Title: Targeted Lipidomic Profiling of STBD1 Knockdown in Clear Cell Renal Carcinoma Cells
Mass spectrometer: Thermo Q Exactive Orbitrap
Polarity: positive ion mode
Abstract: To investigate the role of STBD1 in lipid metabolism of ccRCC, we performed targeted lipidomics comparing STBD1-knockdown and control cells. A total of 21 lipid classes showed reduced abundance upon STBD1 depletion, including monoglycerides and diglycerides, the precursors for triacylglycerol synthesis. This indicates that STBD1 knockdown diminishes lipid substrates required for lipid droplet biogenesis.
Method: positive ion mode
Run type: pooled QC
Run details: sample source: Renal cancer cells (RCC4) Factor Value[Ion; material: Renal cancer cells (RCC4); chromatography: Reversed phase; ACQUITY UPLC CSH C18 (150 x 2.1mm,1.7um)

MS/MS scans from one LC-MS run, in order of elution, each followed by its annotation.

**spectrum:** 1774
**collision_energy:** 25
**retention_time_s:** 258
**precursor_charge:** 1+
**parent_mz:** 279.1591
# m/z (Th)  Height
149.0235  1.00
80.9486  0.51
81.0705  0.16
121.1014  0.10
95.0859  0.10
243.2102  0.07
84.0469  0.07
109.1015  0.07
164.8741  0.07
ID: Likely formula C16H22O4 ([M+H]+, ion C16H23O4+). (p = 0.91).
Ranked candidates for C16H22O4 [M+H]+: Dibutyl phthalate, CCCCOC(=O)c1ccccc1C(=O)OCCCC, p=13%; Diisobutyl phthalate, CC(C)COC(=O)c1ccccc1C(=O)OCC(C)C, p=5%; O=C1CCC2(CC1)OOC1(O2)C2CC3CC(C2)CC1C3, p=4%; MEHP, CCCCC(CC)COC(=O)c1ccccc1C(=O)O, p=3%; something else, p=75%
Annotated peaks: 81.0705: C6H9+; 95.0859: C7H11+; 109.1015: C8H13+; 121.1014: C9H13+; 149.0235: C8H5O3+

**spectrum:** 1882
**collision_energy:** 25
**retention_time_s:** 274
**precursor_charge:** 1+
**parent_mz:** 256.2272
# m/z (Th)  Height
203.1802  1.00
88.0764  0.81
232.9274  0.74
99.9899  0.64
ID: Composition C15H30NO2+; not identified further. (p = 0.95).
Annotated peaks: 88.0764: C4H10NO+; 203.1802: C15H23+

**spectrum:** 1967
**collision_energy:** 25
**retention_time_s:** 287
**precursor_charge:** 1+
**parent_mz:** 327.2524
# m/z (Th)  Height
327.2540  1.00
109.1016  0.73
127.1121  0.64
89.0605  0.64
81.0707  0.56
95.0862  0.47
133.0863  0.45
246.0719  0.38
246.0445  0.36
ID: Composition C19H35O4+; not identified further. (p = 1.00).
Annotated peaks: 81.0707: C6H9+; 95.0862: C7H11+; 109.1016: C8H13+; 127.1121: C8H15O+; 327.2540: precursor

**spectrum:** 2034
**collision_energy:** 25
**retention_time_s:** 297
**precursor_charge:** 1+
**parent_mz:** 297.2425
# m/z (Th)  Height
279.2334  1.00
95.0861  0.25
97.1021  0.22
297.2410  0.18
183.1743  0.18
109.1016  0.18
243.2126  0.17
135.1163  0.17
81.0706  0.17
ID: Composition C18H33O3+; not identified further. (p = 0.99).
Annotated peaks: 81.0706: C6H9+; 95.0861: C7H11+; 97.1021: C7H13+; 109.1016: C8H13+; 183.1743: C12H23O+; 243.2126: C18H27+; 279.2334: C18H31O2+; 297.2410: precursor

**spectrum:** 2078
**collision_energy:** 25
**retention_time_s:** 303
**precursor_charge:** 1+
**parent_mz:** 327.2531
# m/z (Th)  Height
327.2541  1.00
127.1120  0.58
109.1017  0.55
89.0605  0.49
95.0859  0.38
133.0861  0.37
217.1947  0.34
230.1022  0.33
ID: Composition C19H35O4+; not identified further. (p = 1.00).
Annotated peaks: 95.0859: C7H11+; 109.1017: C8H13+; 127.1120: C8H15O+; 327.2541: precursor

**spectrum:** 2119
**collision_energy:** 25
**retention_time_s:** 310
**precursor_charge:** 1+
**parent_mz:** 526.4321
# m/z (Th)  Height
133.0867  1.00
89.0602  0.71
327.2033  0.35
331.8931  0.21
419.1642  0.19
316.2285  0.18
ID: Likely formula C27H56O8 ([M+NH4]+, ion C27H60NO8+). (p = 0.96).
Ranked candidates for C27H56O8 [M+NH4]+: CCCCCCCCCCCCCOCCOCCOCCOCCOCCOCCOCCO, p=30%; CC(C)CCCCCCCCCCOCCOCCOCCOCCOCCOCCOCCO, p=7%; CCCCCCCCCCCC(C)OCCOCCOCCOCCOCCOCCOCCO (in silico), p=4%; something else, p=59%
Annotated peaks: 327.2033: C14H31O8+

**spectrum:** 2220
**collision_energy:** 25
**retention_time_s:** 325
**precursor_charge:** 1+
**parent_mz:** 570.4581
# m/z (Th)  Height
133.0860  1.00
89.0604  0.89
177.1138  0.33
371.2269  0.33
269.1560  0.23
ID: Likely formula C29H60O9 ([M+NH4]+, ion C29H64NO9+). (p = 0.95).
Ranked candidates for C29H60O9 [M+NH4]+: CCCCCCCCCCCC(C)OCCOCCOCCOCCOCCOCCOCCOCCO, p=26%; CCCCCCCCCCCCCOCCOCCOCCOCCOCCOCCOCCOCCO, p=14%; CCCCCCCCCCC(CC)OCCOCCOCCOCCOCCOCCOCCOCCO (in silico), p=4%; CCCCCCC(CCCCCC)OCCOCCOCCOCCOCCOCCOCCOCCO (in silico), p=3%; something else, p=53%
Annotated peaks: 89.0604: C4H9O2+; 133.0860: C6H13O3+; 177.1138: C8H17O4+

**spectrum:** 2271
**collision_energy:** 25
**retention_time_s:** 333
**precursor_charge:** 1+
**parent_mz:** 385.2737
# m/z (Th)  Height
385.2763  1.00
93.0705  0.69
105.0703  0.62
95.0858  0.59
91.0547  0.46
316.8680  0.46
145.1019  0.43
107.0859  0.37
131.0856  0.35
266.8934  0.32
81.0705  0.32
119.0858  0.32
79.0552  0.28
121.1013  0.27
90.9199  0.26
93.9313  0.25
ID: Composition C25H37O3+; not identified further. (p = 0.98).
Annotated peaks: 79.0552: C6H7+; 81.0705: C6H9+; 91.0547: C7H7+; 93.0705: C7H9+; 95.0858: C7H11+; 105.0703: C8H9+; 107.0859: C8H11+; 119.0858: C9H11+; 121.1013: C9H13+; 131.0856: C10H11+; 145.1019: C11H13+; 385.2763: precursor

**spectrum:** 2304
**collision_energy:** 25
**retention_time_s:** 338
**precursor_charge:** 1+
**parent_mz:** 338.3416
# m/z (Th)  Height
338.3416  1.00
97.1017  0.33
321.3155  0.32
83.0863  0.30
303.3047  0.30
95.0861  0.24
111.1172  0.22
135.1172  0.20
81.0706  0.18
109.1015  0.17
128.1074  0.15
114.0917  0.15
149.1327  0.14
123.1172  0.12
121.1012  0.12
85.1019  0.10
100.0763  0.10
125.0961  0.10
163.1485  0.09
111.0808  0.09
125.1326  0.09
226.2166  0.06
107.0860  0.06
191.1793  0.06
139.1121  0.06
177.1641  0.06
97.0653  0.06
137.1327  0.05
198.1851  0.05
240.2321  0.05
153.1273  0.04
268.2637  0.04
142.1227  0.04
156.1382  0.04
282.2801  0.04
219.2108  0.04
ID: Composition C22H44NO+; not identified further. Possibly formed in the source. (p = 1.00).
Annotated peaks: 81.0706: C6H9+; 83.0863: C6H11+; 85.1019: C6H13+; 95.0861: C7H11+; 97.0653: C6H9O+; 97.1017: C7H13+; 100.0763: C5H10NO+; 107.0860: C8H11+; 109.1015: C8H13+; 111.0808: C7H11O+; 111.1172: C8H15+; 114.0917: C6H12NO+; 121.1012: C9H13+; 123.1172: C9H15+; 125.0961: C8H13O+; 125.1326: C9H17+; 128.1074: C7H14NO+; 135.1172: C10H15+; 137.1327: C10H17+; 139.1121: C9H15O+; 142.1227: C8H16NO+; 149.1327: C11H17+; 153.1273: C10H17O+; 156.1382: C9H18NO+; 163.1485: C12H19+; 177.1641: C13H21+; 226.2166: C14H28NO+; 282.2801: C18H36NO+; 338.3416: precursor

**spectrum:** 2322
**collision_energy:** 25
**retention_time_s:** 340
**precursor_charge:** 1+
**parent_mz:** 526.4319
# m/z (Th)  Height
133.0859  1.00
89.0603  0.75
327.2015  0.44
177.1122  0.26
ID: Likely formula C27H56O8 ([M+NH4]+, ion C27H60NO8+). (p = 0.99).
Ranked candidates for C27H56O8 [M+NH4]+: CCCCCCCCCCCCCOCCOCCOCCOCCOCCOCCOCCO, p=19%; CCCCCCCCCCCC(C)OCCOCCOCCOCCOCCOCCOCCO (in silico), p=10%; something else, p=71%

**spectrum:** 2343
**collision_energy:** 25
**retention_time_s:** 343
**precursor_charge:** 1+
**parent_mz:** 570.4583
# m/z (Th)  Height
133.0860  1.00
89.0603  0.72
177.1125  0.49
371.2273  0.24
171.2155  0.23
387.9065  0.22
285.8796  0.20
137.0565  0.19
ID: Likely formula C29H60O9 ([M+NH4]+, ion C29H64NO9+). Class: Organooxygen compounds. (p = 0.92).
Ranked candidates for C29H60O9 [M+NH4]+: CCCCCCCCCCCC(C)OCCOCCOCCOCCOCCOCCOCCOCCO, p=26%; CCCCCCCCCCCCCOCCOCCOCCOCCOCCOCCOCCOCCO, p=14%; CCCCCCCCCCC(CC)OCCOCCOCCOCCOCCOCCOCCOCCO (in silico), p=4%; CCCCCCC(CCCCCC)OCCOCCOCCOCCOCCOCCOCCOCCO (in silico), p=3%; something else, p=53%
Annotated peaks: 89.0603: C4H9O2+; 133.0860: C6H13O3+; 177.1125: C8H17O4+

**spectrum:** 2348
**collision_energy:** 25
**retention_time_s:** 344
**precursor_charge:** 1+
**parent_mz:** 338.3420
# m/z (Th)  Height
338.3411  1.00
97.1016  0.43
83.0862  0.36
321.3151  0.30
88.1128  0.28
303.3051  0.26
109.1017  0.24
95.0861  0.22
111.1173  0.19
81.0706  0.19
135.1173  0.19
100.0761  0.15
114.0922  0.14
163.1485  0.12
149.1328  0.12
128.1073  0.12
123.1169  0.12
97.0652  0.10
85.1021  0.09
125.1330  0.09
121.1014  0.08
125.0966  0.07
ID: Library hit: NCCCCCCCCCCCCCCCC(=O)C1CCCCC1; C22H43NO; [M+H]+. Chain, branch and double-bond positions are not determined.
Annotated peaks: 81.0706: C6H9+; 83.0862: C6H11+; 85.1021: C6H13+; 95.0861: C7H11+; 97.0652: C6H9O+; 97.1016: C7H13+; 100.0761: C5H10NO+; 109.1017: C8H13+; 111.1173: C8H15+; 114.0922: C6H12NO+; 121.1014: C9H13+; 123.1169: C9H15+; 125.0966: C8H13O+; 125.1330: C9H17+; 128.1073: C7H14NO+; 135.1173: C10H15+; 149.1328: C11H17+; 163.1485: C12H19+; 303.3051: C22H39+; 338.3411: precursor

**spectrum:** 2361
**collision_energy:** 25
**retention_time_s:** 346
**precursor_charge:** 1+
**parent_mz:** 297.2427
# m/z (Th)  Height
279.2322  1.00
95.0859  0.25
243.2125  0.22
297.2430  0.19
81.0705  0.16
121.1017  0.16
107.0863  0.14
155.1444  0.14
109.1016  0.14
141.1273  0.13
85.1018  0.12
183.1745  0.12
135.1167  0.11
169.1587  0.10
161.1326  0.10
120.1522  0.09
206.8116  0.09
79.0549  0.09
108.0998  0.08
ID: Composition C18H33O3+; not identified further. (p = 1.00).
Annotated peaks: 79.0549: C6H7+; 81.0705: C6H9+; 85.1018: C6H13+; 95.0859: C7H11+; 107.0863: C8H11+; 109.1016: C8H13+; 121.1017: C9H13+; 135.1167: C10H15+; 141.1273: C9H17O+; 155.1444: C10H19O+; 161.1326: C12H17+; 169.1587: C11H21O+; 183.1745: C12H23O+; 243.2125: C18H27+; 279.2322: C18H31O2+; 297.2430: precursor

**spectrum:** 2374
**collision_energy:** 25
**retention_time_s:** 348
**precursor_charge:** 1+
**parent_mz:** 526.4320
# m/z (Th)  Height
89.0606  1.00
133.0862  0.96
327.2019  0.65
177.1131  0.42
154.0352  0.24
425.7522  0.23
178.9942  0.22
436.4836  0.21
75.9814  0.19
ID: Composition C27H60NO8+; not identified further. (p = 0.99).
Annotated peaks: 154.0352: C3H8NO6+; 327.2019: C14H31O8+

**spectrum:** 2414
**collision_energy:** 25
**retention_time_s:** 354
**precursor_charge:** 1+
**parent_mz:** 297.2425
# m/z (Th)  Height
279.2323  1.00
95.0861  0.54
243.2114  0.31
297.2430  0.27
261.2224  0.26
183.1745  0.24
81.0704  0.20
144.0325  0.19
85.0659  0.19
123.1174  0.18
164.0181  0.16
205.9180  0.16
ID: Composition C18H33O3+; not identified further. (p = 1.00).
Annotated peaks: 81.0704: C6H9+; 85.0659: C5H9O+; 95.0861: C7H11+; 123.1174: C9H15+; 183.1745: C12H23O+; 243.2114: C18H27+; 261.2224: C18H29O+; 279.2323: C18H31O2+; 297.2430: precursor

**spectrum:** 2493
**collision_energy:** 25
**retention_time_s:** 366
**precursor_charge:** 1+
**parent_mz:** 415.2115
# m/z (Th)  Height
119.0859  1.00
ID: Composition C24H31O6+; not identified further. (p = 0.92).
Ranked candidates: Schizandrin, COc1cc2c(c(OC)c1OC)-c1c(cc(OC)c(OC)c1OC)CC(C)(O)C(C)C2 as [M+H-H2O]+, p=30%; Dimethyldibenzylidene sorbitol, Cc1ccc(C2OC3COC(c4ccc(C)c(C)c4)OC3C(C(O)CO)O2)cc1C as [M+H]+, p=6%; CCc1ccc(C2OC3COC(c4ccc(CC)cc4)OC3C(C(O)CO)O2)cc1 as [M+H]+, p=4%; something else, p=60%
Annotated peaks: 119.0859: C9H11+

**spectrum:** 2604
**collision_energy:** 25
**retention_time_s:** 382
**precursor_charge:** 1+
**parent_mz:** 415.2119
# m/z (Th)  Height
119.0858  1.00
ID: Composition C24H31O6+; not identified further. (p = 0.92).
Ranked candidates: Schizandrin, COc1cc2c(c(OC)c1OC)-c1c(cc(OC)c(OC)c1OC)CC(C)(O)C(C)C2 as [M+H-H2O]+, p=30%; CCc1ccc(C2OC3COC(c4ccc(CC)cc4)OC3C(C(O)CO)O2)cc1 as [M+H]+, p=5%; Dimethyldibenzylidene sorbitol, Cc1ccc(C2OC3COC(c4ccc(C)c(C)c4)OC3C(C(O)CO)O2)cc1C as [M+H]+, p=5%; something else, p=60%
Annotated peaks: 119.0858: C9H11+

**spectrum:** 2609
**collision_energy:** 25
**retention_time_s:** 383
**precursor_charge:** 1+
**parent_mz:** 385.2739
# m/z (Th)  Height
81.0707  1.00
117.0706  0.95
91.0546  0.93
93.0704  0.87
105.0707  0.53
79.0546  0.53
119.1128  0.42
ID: Composition C25H37O3+; not identified further. Possibly formed in the source. (p = 0.98).
Annotated peaks: 79.0546: C6H7+; 81.0707: C6H9+; 91.0546: C7H7+; 93.0704: C7H9+; 105.0707: C8H9+; 117.0706: C9H9+
